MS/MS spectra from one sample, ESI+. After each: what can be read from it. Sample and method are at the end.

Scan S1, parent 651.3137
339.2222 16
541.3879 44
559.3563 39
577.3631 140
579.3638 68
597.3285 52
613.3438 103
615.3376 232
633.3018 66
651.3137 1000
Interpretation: Unknown. Retention time: 11.7 min.

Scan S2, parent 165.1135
81.0454 69 <C4H5N2+>
82.0657 31 <C5H8N+>
83.0610 599 <C4H7N2+>
95.0501 26
95.0611 38 <C5H7N2+>
97.0766 88 <C5H9N2+>
98.0718 26 <C4H8N3+>
107.0609 239 <C6H7N2+>
109.0764 33 <C6H9N2+>
110.0719 39 <C5H8N3+>
111.0798 37
111.0923 34 <C6H11N2+>
121.0764 25 <C7H9N2+>
122.0716 342 <C6H8N3+>
123.0670 48 <C5H7N4+>
123.0796 54
123.0918 91 <C7H11N2+>
124.0872 480 <C6H10N3+>
125.0951 67
138.1030 51 <C7H12N3+>
148.0870 552 <C8H10N3+>
165.1140 1000 <C8H13N4+ precursor>
Interpretation: Ion formula C8H13N4+; adduct and structure open. Retention time: 11.8 min.

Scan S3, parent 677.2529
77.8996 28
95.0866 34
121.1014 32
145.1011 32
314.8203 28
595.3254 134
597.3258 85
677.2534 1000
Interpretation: Not annotated. Retention time: 11.9 min.

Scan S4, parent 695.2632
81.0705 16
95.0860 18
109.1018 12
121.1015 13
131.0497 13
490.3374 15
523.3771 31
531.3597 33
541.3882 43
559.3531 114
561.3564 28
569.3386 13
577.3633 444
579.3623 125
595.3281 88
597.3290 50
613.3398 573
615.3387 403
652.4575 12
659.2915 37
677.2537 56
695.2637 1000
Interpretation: No annotation. Retention time: 11.8 min.

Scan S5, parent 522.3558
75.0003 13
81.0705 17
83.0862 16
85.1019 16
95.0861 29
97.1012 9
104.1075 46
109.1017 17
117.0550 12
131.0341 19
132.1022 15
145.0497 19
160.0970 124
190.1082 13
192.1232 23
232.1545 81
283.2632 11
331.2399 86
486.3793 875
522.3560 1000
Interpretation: No confident match or formula. Retention time: 12.0 min.

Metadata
Source given for the study: environmental samples
Acquired on: Q Exactive
Preparation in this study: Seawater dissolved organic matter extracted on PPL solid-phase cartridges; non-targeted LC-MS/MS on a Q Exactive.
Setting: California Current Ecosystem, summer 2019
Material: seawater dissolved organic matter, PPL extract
Extract: PPL solid-phase extraction
Dataset: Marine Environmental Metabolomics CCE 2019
